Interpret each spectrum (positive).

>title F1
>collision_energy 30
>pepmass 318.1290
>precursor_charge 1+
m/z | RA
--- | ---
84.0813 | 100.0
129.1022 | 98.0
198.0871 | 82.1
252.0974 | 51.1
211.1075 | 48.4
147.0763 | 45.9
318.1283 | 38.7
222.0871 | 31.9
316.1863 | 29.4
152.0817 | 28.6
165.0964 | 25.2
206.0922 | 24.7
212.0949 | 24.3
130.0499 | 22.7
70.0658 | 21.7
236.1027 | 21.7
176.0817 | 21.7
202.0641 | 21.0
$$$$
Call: Tentative composition C12H20N3O7+. Eluted at 570 s.
Annotated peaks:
- 318.1283 precursor
- 252.0974 C11H14N3O4+ (CH6O3 lost)
- 236.1027 C11H14N3O3+ (CH6O4 lost)
- 222.0871 C10H12N3O3+ (C2H8O4 lost)
- 211.1075 C10H15N2O3+
- 206.0922 C10H12N3O2+
- 198.0871 C8H12N3O3+
- 176.0817 C9H10N3O+
- 152.0817 C7H10N3O+
- 147.0763 C5H11N2O3+
- 130.0499 C5H8NO3+
- 129.1022 C6H13N2O+
- 84.0813 C5H10N+
- 70.0658 C4H8N+

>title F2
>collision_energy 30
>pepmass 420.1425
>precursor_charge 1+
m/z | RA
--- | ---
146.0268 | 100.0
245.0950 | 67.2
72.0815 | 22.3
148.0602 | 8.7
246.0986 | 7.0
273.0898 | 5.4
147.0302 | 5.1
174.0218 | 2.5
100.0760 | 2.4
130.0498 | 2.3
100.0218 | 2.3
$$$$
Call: Ion C16H26N3O8S+, likely [M+H]+ of C16H25N3O8S; structure open. Likely class: Carboxylic acids and derivatives. Eluted at 571 s.
Annotated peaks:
- 273.0898 C11H17N2O4S+
- 245.0950 C10H17N2O3S+
- 148.0602 C5H10NO4+
- 146.0268 C5H8NO2S+
- 72.0815 C4H10N+

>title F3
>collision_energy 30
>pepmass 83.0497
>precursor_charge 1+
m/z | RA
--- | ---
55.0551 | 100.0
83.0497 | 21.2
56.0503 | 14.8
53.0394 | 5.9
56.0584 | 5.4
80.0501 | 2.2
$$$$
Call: Not annotated. Eluted at 571 s.

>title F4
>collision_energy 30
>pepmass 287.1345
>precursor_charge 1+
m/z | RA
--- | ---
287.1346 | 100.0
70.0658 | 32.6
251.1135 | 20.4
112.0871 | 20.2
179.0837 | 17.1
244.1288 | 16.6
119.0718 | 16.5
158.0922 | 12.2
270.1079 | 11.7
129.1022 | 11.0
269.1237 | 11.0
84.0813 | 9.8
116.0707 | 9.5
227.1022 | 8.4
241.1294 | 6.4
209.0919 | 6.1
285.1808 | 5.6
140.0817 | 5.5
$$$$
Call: Ion C11H19N4O5+, likely [M+H]+ of C11H18N4O5; structure open. Eluted at 572 s.
Annotated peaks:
- 287.1346 precursor
- 270.1079 C11H16N3O5+ (NH3 lost)
- 251.1135 C11H15N4O3+ (2 H2O lost)
- 244.1288 C10H18N3O4+ (HNCO lost)
- 241.1294 C10H17N4O3+ (CH2O2 lost)
- 227.1022 C10H15N2O4+ (CH4N2O lost)
- 209.0919 C10H13N2O3+ (CH6N2O2 lost)
- 158.0922 C6H12N3O2+
- 140.0817 C6H10N3O+
- 129.1022 C6H13N2O+
- 116.0707 C5H10NO2+
- 112.0871 C5H10N3+
- 84.0813 C5H10N+
- 70.0658 C4H8N+

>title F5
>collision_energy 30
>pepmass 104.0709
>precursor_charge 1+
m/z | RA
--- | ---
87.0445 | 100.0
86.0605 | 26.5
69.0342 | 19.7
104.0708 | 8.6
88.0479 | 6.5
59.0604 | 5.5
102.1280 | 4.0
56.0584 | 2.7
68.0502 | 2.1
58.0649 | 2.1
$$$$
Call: Ion C4H10NO2+, likely [M+H]+ of C4H9NO2; structure open. Eluted at 572 s.
Annotated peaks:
- 104.0708 precursor
- 87.0445 C4H7O2+ (NH3 lost)
- 86.0605 C4H8NO+ (H2O lost)
- 69.0342 C4H5O+ (H2O + NH3 lost)
Candidates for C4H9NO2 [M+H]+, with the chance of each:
- gamma-Aminobutyric acid, NCCCC(=O)O (0.36)
- something else (0.64)

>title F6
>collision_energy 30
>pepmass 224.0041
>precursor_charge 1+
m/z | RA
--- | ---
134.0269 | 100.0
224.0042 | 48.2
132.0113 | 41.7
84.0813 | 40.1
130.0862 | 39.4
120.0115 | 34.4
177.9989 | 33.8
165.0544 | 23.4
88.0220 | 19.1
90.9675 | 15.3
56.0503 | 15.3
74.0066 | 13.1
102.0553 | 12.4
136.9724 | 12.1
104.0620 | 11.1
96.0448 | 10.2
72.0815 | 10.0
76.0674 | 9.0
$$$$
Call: Ion C6H10NO4S2+, likely [M+H]+ of C6H9NO4S2; structure open. Likely class: Carboxylic acids and derivatives. Eluted at 573 s.
Annotated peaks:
- 224.0042 precursor
- 177.9989 C5H8NO2S2+ (CH2O2 lost)
- 136.9724 C3H5O2S2+ (C3H5NO2 lost)
- 134.0269 C4H8NO2S+ (C2H2O2S lost)
- 132.0113 C4H6NO2S+ (C2H4O2S lost)
- 120.0115 C3H6NO2S+
- 102.0553 C4H8NO2+
- 96.0448 C5H6NO+
- 90.9675 C2H3S2+
- 88.0220 C3H6NS+
- 84.0813 C5H10N+
- 74.0066 C2H4NS+
- 72.0815 C4H10N+
- 56.0503 C3H6N+
Candidates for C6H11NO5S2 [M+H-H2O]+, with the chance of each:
- 3-Mercaptolactate-cysteine disulfide, NC(CSSCC(O)C(=O)O)C(=O)O (0.14)
- something else (0.86)

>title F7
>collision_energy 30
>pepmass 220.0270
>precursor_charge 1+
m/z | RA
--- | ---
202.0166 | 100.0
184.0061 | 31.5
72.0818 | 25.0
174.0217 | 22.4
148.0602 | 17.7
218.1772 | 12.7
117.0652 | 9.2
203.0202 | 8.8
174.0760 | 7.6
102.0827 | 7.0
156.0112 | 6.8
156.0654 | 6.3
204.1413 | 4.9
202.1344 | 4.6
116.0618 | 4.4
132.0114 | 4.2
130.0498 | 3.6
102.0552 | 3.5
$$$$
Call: Ion formula C7H10NO5S+; adduct and structure open. Likely class: Carboxylic acids and derivatives. Eluted at 574 s.
Annotated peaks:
- 202.0166 C7H8NO4S+ (H2O lost)
- 184.0061 C7H6NO3S+ (2 H2O lost)
- 174.0217 C6H8NO3S+ (CH2O2 lost)
- 156.0654 C7H10NO3+ (O2S lost)
- 156.0112 C6H6NO2S+ (CH2O2 + H2O lost)
- 148.0602 C5H10NO4+ (C2OS lost)
- 132.0114 C4H6NO2S+ (C3H4O3 lost)
- 72.0818 C4H10N+
Candidates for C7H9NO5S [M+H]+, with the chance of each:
- O=C(O)CC1SCC(C(=O)O)NC1=O (in silico) (0.09)
- O=C(O)C=CC(=O)NC(CS)C(=O)O (in silico) (0.04)
- something else (0.87)

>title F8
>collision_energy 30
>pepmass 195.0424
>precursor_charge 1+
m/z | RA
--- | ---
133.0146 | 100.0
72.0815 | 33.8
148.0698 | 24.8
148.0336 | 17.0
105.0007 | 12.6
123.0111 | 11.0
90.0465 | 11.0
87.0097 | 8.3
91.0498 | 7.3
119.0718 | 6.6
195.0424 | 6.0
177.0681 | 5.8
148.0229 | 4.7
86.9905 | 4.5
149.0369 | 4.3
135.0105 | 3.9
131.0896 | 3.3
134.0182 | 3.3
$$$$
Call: Unassigned. Eluted at 575 s.

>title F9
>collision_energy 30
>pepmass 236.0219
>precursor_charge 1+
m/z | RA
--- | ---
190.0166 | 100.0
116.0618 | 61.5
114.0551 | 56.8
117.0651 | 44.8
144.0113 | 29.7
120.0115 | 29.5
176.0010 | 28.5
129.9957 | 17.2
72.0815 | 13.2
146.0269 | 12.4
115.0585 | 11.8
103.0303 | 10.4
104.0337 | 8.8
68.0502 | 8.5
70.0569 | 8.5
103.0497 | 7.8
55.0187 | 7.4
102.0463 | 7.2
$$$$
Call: Ion C7H10NO6S+, likely [M+H]+ of C7H9NO6S; structure open. Likely class: Carboxylic acids and derivatives. Eluted at 575 s.
Annotated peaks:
- 190.0166 C6H8NO4S+ (CH2O2 lost)
- 176.0010 C5H6NO4S+ (C2H4O2 lost)
- 146.0269 C5H8NO2S+ (C2H2O4 lost)
- 144.0113 C5H6NO2S+ (C2H4O4 lost)
- 129.9957 C4H4NO2S+
- 120.0115 C3H6NO2S+
- 114.0551 C5H8NO2+
- 104.0337 C3H6NO3+
- 72.0815 C4H10N+
- 68.0502 C4H6N+
- 55.0187 C3H3O+

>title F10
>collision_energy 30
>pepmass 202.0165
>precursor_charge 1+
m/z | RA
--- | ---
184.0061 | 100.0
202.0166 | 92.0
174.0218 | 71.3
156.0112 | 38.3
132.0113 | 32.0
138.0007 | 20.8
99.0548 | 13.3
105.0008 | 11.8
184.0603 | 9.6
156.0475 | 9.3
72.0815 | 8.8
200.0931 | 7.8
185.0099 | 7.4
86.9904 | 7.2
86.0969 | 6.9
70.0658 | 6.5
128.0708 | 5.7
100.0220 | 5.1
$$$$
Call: Tentative composition C7H8NO4S+. Eluted at 576 s.
Annotated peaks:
- 202.0166 precursor
- 184.0061 C7H6NO3S+ (H2O lost)
- 174.0218 C6H8NO3S+ (CO lost)
- 156.0112 C6H6NO2S+ (CH2O2 lost)
- 138.0007 C6H4NOS+ (CH2O2 + H2O lost)
- 132.0113 C4H6NO2S+ (C3H2O2 lost)
- 105.0008 C3H5O2S+ (C4H3NO2 lost)
- 100.0220 C4H6NS+
- 86.9904 C3H3OS+
- 70.0658 C4H8N+

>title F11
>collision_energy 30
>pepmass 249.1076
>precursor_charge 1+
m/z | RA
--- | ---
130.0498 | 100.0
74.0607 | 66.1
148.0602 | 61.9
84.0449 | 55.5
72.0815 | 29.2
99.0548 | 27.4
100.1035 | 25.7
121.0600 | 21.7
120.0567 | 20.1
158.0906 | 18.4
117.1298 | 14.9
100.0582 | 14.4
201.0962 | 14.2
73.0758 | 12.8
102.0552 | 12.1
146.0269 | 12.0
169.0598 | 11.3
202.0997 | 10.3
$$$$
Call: Ion C9H17N2O6+, likely [M+H]+ of C9H16N2O6; structure open. Likely class: Carboxylic acids and derivatives. Eluted at 580 s.
Annotated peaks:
- 148.0602 C5H10NO4+
- 130.0498 C5H8NO3+
- 121.0600 C3H9N2O3+
- 120.0567 C8H8O+•
- 102.0552 C4H8NO2+
- 99.0548 C4H7N2O+
- 84.0449 C4H6NO+
- 74.0607 C3H8NO+
- 73.0758 C3H9N2+
- 72.0815 C4H10N+
Candidates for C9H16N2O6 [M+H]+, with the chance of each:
- Thr-Glu, CC(O)C(N)C(=O)NC(CCC(=O)O)C(=O)O (0.14)
- something else (0.86)

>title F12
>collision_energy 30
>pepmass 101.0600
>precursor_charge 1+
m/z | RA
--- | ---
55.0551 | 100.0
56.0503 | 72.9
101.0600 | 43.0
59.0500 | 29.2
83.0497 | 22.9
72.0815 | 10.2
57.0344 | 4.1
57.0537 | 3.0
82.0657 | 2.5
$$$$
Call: Ion C5H9O2+, likely [M+H]+ of C5H8O2; structure open. Eluted at 581 s.
Annotated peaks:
- 101.0600 precursor
- 83.0497 C5H7O+ (H2O lost)
- 59.0500 C3H7O+ (C2H2O lost)
- 57.0344 C3H5O+ (C2H4O lost)
- 55.0551 C4H7+ (CH2O2 lost)
Candidates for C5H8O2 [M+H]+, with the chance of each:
- 5-valerolactone, O=C1CCCCO1 (0.36)
- 4-pentenoic acid, C=CCCC(=O)O (0.05)
- Gamma-Valerolactone, CC1CCC(=O)O1 (0.05)
- Glutaraldehyde, O=CCCCC=O (0.03)
- something else (0.51)

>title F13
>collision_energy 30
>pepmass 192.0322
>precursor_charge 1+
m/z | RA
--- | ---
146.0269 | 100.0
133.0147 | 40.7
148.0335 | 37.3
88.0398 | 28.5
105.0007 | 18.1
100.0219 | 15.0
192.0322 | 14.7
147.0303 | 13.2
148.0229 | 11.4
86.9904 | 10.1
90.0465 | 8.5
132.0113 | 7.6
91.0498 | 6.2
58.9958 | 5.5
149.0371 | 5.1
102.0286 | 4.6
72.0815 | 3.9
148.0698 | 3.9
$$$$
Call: Ion C6H10NO4S+, likely [M+H]+ of C6H9NO4S; structure open. Likely class: Carboxylic acids and derivatives. Eluted at 583 s.
Annotated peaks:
- 192.0322 precursor
- 146.0269 C5H8NO2S+ (CH2O2 lost)
- 132.0113 C4H6NO2S+ (C2H4O2 lost)
- 105.0007 C3H5O2S+ (C3H5NO2 lost)
- 100.0219 C4H6NS+ (C2H4O4 lost)
- 88.0398 C3H6NO2+
- 86.9904 C3H3OS+
- 58.9958 C2H3S+
Candidates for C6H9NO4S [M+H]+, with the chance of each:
- 2-methyl-1,3-thiazolidine-2,4-dicarboxylic acid, CC1(C(=O)O)NC(C(=O)O)CS1 (0.50)
- 2-(carboxymethyl)-1,3-thiazolidine-4-carboxylic acid, O=C(O)CC1NC(C(=O)O)CS1 (0.08)
- 2-methyl-1,3-thiazolidine-2,5-dicarboxylic acid, CC1(C(=O)O)NCC(C(=O)O)S1 (0.05)
- thiomorpholine-3,5-dicarboxylic acid, O=C(O)C1CSCC(C(=O)O)N1 (0.04)
- something else (0.33)

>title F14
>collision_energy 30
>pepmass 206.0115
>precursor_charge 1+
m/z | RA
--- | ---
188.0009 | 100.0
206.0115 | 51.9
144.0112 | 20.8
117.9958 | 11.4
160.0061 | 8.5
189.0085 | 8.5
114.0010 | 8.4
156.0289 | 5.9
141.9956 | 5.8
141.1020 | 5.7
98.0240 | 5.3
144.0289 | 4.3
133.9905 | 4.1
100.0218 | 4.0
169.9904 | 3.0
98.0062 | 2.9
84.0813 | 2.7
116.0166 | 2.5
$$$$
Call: Ion C6H8NO5S+, likely [M+H]+ of C6H7NO5S; structure open. Likely class: Carboxylic acids and derivatives. Eluted at 584 s.
Annotated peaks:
- 206.0115 precursor
- 188.0009 C6H6NO4S+ (H2O lost)
- 160.0061 C5H6NO3S+ (CH2O2 lost)
- 156.0289 C6H6NO4+ (H2OS lost)
- 144.0289 C5H6NO4+ (CH2OS lost)
- 144.0112 C5H6NO2S+ (CH2O3 lost)
- 141.9956 C5H4NO2S+ (CH2O2 + H2O lost)
- 133.9905 C3H4NO3S+ (C3H4O2 lost)
- 117.9958 C3H4NO2S+ (C3H4O3 lost)
- 114.0010 C4H4NOS+ (C2H4O4 lost)
- 98.0240 C4H4NO2+
Candidates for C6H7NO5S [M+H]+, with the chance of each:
- O=C(O)C1=NC(C(=O)O)CS(=O)C1 (in silico) (0.20)
- something else (0.80)

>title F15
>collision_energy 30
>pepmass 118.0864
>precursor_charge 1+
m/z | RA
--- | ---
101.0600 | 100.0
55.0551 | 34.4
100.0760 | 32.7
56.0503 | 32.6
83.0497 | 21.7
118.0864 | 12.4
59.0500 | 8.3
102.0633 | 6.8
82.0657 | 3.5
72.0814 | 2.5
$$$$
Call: [M+H]+ of C5H11NO2. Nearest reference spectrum 5-aminopentanoate, OC(=O)CCCCN; the fit is partial, so an isomer is as likely. The isomer 3-Amino-2,2-dimethylpropanoic acid (CC(C)(CN)C(=O)O) fits about as well. Compound class: Organic acids and derivatives > Carboxylic acids and derivatives. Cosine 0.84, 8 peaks. Eluted at 585 s.
Annotated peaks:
- 118.0864 precursor
- 101.0600 C5H9O2+ (NH3 lost)
- 100.0760 C5H10NO+ (H2O lost)
- 83.0497 C5H7O+ (H2O + NH3 lost)
- 82.0657 C5H8N+ (2 H2O lost)
- 72.0814 C4H10N+ (CH2O2 lost)
- 59.0500 C3H7O+ (C2H5NO lost)
- 56.0503 C3H6N+ (C2H6O2 lost)
- 55.0551 C4H7+ (CH5NO2 lost)

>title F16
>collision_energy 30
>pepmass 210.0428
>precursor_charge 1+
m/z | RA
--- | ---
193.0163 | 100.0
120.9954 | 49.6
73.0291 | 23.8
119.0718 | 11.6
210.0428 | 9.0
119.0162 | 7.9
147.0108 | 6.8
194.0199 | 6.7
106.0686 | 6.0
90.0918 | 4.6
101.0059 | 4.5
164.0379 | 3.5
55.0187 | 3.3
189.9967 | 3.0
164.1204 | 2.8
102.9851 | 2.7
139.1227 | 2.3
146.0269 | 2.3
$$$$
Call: Ion formula C6H12NO5S+; adduct and structure open. Likely class: Carboxylic acids and derivatives. Eluted at 586 s.
Annotated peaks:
- 210.0428 precursor
- 193.0163 C6H9O5S+ (NH3 lost)
- 147.0108 C5H7O3S+ (CH5NO2 lost)
- 120.9954 C3H5O3S+ (C3H7NO2 lost)
- 119.0162 C4H7O2S+ (C2H5NO3 lost)
- 101.0059 C4H5OS+
- 90.0918 C4H12NO+
- 73.0291 C3H5O2+

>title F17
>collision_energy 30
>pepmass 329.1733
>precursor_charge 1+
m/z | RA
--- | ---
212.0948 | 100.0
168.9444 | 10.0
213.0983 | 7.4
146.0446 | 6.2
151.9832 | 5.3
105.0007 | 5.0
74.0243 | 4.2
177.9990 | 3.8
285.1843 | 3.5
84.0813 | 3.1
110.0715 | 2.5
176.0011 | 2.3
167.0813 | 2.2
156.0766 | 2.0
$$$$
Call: Unknown. Eluted at 588 s.

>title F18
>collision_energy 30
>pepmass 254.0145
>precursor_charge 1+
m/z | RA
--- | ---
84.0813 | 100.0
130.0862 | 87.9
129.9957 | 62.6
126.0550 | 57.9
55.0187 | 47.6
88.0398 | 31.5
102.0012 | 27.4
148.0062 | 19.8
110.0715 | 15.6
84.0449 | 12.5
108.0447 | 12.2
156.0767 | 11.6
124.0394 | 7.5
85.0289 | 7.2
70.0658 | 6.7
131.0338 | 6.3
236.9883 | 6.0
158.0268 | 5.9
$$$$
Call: Ion C7H12NO5S2+, likely [M+H]+ of C7H11NO5S2; structure open. Eluted at 590 s.
Annotated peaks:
- 236.9883 C7H9O5S2+ (NH3 lost)
- 158.0268 C6H8NO2S+ (CH4O3S lost)
- 148.0062 C4H6NO3S+
- 131.0338 C5H7O4+
- 130.0862 C6H12NO2+
- 129.9957 C4H4NO2S+
- 126.0550 C6H8NO2+
- 124.0394 C6H6NO2+
- 108.0447 C6H6NO+
- 102.0012 C3H4NOS+
- 88.0398 C3H6NO2+
- 85.0289 C4H5O2+
- 84.0813 C5H10N+
- 84.0449 C4H6NO+
- 70.0658 C4H8N+
- 55.0187 C3H3O+

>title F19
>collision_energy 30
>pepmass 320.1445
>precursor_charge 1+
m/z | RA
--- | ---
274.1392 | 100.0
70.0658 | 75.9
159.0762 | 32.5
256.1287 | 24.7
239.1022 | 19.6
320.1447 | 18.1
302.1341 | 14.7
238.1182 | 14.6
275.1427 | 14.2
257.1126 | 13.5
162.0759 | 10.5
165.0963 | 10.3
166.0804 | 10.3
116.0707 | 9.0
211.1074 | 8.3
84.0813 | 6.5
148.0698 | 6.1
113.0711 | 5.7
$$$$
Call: Ion C12H22N3O7+, likely [M+H]+ of C12H21N3O7; structure open. Likely class: Carboxylic acids and derivatives. Eluted at 591 s.
Annotated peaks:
- 320.1447 precursor
- 302.1341 C12H20N3O6+ (H2O lost)
- 274.1392 C11H20N3O5+ (CH2O2 lost)
- 257.1126 C11H17N2O5+ (CH5NO2 lost)
- 256.1287 C11H18N3O4+ (CH2O2 + H2O lost)
- 239.1022 C11H15N2O4+ (CH7NO3 lost)
- 238.1182 C11H16N3O3+ (CH6O4 lost)
- 211.1074 C10H15N2O3+
- 162.0759 C6H12NO4+
- 159.0762 C6H11N2O3+
- 116.0707 C5H10NO2+
- 113.0711 C5H9N2O+
- 84.0813 C5H10N+
- 70.0658 C4H8N+

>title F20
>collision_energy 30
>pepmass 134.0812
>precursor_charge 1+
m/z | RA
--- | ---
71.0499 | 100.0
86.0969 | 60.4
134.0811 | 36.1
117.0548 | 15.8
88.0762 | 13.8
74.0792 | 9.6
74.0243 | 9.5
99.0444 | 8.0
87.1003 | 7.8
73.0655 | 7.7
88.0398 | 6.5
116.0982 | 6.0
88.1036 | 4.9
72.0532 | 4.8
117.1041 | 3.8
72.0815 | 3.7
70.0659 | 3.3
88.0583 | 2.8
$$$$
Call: Ion formula C5H12NO3+; adduct and structure open. Eluted at 594 s.
Annotated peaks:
- 134.0811 precursor
- 117.0548 C5H9O3+ (NH3 lost)
- 99.0444 C5H7O2+ (H2O + NH3 lost)
- 88.0762 C4H10NO+ (CH2O2 lost)
- 88.0398 C3H6NO2+ (C2H6O lost)
- 74.0243 C2H4NO2+ (C3H8O lost)
- 73.0655 C4H9O+ (CH3NO2 lost)
- 71.0499 C4H7O+ (CH5NO2 lost)

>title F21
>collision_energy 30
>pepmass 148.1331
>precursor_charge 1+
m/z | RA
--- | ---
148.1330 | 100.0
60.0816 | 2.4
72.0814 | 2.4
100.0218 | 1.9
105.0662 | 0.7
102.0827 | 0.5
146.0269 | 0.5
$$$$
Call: Ion formula C7H18NO2+; adduct and structure open. Eluted at 595 s.
Annotated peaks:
- 148.1330 precursor
- 72.0814 C4H10N+ (C3H8O2 lost)
- 60.0816 C3H10N+ (C4H8O2 lost)

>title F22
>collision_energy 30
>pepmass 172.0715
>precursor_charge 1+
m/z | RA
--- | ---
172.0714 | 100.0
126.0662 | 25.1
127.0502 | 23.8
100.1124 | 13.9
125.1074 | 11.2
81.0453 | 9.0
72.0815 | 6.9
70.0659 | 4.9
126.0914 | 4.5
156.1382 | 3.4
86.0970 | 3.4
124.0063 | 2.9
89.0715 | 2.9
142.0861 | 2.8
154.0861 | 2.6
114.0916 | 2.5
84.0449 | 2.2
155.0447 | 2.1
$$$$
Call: Ion formula C6H10N3O3+; adduct and structure open. Eluted at 598 s.
Annotated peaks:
- 172.0714 precursor
- 155.0447 C6H7N2O3+ (NH3 lost)
- 127.0502 C5H7N2O2+ (CH3NO lost)
- 126.0662 C5H8N3O+ (CH2O2 lost)
- 89.0715 C3H9N2O+ (C3HNO2 lost)
- 84.0449 C4H6NO+ (C2H4N2O2 lost)
- 81.0453 C4H5N2+ (C2H5NO3 lost)
- 72.0815 C4H10N+ (C2N2O3 lost)
- 70.0659 C4H8N+

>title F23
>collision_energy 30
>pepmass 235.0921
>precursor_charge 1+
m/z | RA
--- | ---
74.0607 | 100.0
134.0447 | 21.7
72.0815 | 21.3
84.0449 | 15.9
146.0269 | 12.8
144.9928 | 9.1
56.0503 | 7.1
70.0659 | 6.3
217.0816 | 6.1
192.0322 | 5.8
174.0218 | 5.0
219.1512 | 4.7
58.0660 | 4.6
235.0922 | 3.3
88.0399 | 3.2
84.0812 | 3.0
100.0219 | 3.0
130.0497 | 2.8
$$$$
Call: Ion C8H15N2O6+, likely [M+H]+ of C8H14N2O6; structure open. Likely class: Carboxylic acids and derivatives. Eluted at 603 s.
Annotated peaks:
- 235.0922 precursor
- 217.0816 C8H13N2O5+ (H2O lost)
- 134.0447 C4H8NO4+
- 84.0449 C4H6NO+
- 74.0607 C3H8NO+
- 72.0815 C4H10N+
- 70.0659 C4H8N+
- 58.0660 C3H8N+
- 56.0503 C3H6N+
Candidates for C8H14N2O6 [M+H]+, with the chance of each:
- Thr-Asp, CC(O)C(N)C(=O)NC(CC(=O)O)C(=O)O (0.31)
- something else (0.69)

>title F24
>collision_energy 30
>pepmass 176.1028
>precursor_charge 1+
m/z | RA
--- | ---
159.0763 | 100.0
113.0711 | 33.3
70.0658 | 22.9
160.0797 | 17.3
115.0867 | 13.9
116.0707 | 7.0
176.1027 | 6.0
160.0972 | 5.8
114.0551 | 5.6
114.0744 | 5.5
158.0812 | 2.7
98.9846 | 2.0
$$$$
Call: Neutral formula C6H13N3O3 ([M+H]+); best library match Citrulline, SMILES NC(=O)NCCCC(N)C(=O)O. No standard was run, so an isomer is possible. Compound class: Organic acids and derivatives > Carboxylic acids and derivatives. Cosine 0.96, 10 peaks. Eluted at 605 s.
Annotated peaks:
- 176.1027 precursor
- 159.0763 C6H11N2O3+ (NH3 lost)
- 116.0707 C5H10NO2+ (CH4N2O lost)
- 115.0867 C5H11N2O+ (CH3NO2 lost)
- 114.0551 C5H8NO2+ (CH6N2O lost)
- 113.0711 C5H9N2O+ (CH5NO2 lost)
- 70.0658 C4H8N+

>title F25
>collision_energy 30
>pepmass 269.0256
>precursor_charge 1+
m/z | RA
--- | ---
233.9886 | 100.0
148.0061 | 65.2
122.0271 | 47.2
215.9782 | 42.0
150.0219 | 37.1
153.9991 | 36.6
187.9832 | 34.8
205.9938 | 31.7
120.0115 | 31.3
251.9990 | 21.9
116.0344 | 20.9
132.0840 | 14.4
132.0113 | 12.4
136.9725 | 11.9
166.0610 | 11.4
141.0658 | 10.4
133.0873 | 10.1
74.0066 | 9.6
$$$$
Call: Ion C7H13N2O5S2+, likely [M+H]+ of C7H12N2O5S2; structure open. Likely class: Carboxylic acids and derivatives. Eluted at 607 s.
Annotated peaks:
- 251.9990 C7H10NO5S2+ (NH3 lost)
- 233.9886 C7H8NO4S2+ (H2O + NH3 lost)
- 215.9782 C7H6NO3S2+ (2 H2O + NH3 lost)
- 205.9938 C6H8NO3S2+ (CH5NO2 lost)
- 187.9832 C6H6NO2S2+ (CH7NO3 lost)
- 153.9991 C3H8NO2S2+
- 150.0219 C4H8NO3S+
- 148.0061 C4H6NO3S+
- 141.0658 C6H9N2O2+
- 136.9725 C3H5O2S2+
- 132.0113 C4H6NO2S+
- 122.0271 C3H8NO2S+
- 120.0115 C3H6NO2S+
- 116.0344 C4H6NO3+
- 74.0066 C2H4NS+

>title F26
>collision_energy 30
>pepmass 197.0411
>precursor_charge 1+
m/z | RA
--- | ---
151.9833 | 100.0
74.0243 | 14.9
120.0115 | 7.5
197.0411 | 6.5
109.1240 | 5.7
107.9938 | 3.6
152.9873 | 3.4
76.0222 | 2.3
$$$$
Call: Ion C5H13N2O2S2+, likely [M+H]+ of C5H12N2O2S2; structure open. Likely class: Carboxylic acids and derivatives. Eluted at 607 s.
Annotated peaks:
- 197.0411 precursor
- 151.9833 C3H6NO2S2+ (C2H7N lost)
- 120.0115 C3H6NO2S+ (C2H7NS lost)
- 74.0243 C2H4NO2+
Candidates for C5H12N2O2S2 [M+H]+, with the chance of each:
- 2-amino-3-(2-aminoethyldisulfanyl)propanoic acid, NCCSSCC(N)C(=O)O (0.49)
- something else (0.51)

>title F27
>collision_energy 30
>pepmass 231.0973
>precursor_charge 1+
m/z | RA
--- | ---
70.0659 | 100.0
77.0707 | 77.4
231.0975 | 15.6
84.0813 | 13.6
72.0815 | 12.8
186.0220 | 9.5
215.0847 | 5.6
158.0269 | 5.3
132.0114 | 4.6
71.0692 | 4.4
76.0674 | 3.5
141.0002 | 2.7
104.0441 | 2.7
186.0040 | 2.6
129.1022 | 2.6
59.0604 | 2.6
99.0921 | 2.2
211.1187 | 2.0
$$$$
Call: Ion C9H15N2O5+, likely [M+H]+ of C9H14N2O5; structure open. Eluted at 607 s.
Annotated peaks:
- 231.0975 precursor
- 84.0813 C5H10N+
- 77.0707 C2H9N2O+
- 72.0815 C4H10N+
- 70.0659 C4H8N+
Candidates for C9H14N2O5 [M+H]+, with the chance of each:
- H-Pro-Asp-OH, O=C(O)CC(NC(=O)C1CCCN1)C(=O)O (0.50)
- something else (0.50)

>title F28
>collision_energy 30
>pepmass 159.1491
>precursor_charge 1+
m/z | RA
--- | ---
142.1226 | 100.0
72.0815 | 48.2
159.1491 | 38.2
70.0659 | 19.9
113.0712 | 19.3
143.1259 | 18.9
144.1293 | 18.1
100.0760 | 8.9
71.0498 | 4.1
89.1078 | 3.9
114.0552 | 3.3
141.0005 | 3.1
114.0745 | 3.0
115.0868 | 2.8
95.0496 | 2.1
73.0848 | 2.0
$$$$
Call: Ion C8H19N2O+, likely [M+H]+ of C8H18N2O; structure open. Likely class: Carboximidic acids and derivatives. Eluted at 609 s.
Annotated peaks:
- 159.1491 precursor
- 142.1226 C8H16NO+ (NH3 lost)
- 100.0760 C5H10NO+ (C3H9N lost)
- 72.0815 C4H10N+ (C4H9NO lost)
- 71.0498 C4H7O+ (C4H12N2 lost)
- 70.0659 C4H8N+ (C4H11NO lost)
Candidates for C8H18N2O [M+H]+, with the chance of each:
- CCC=C(O)NCCCCN (in silico) (0.12)
- something else (0.88)

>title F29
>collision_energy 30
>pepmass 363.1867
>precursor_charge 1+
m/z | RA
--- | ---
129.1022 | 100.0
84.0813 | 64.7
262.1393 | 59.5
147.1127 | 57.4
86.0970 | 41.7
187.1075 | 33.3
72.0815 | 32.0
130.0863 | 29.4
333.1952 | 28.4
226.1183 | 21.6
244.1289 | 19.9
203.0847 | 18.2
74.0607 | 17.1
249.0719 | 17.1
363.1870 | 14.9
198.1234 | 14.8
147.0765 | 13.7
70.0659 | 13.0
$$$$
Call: Ion C14H27N4O7+, likely [M+H]+ of C14H26N4O7; structure open. Eluted at 611 s.
Annotated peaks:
- 363.1870 precursor
- 262.1393 C10H20N3O5+
- 249.0719 C8H13N2O7+
- 244.1289 C10H18N3O4+
- 226.1183 C10H16N3O3+
- 198.1234 C9H16N3O2+
- 187.1075 C8H15N2O3+
- 147.1127 C6H15N2O2+
- 147.0765 C5H11N2O3+
- 130.0863 C6H12NO2+
- 129.1022 C6H13N2O+
- 86.0970 C5H12N+
- 84.0813 C5H10N+
- 74.0607 C3H8NO+
- 72.0815 C4H10N+
- 70.0659 C4H8N+

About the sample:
Species: Mus musculus gut microbiota
Instrument: Thermo Q Exactive Orbitrap
Dose: 4 g/L
Time: 24 h
Method: HILIC positive mode
Material: culture medium of fecal microbiota
Treatment: 13C-inulin
Sample metadata: chromatography: HILIC; SeQuant ZIC-HILIC (150 x 2.1mm, 5um)
Project: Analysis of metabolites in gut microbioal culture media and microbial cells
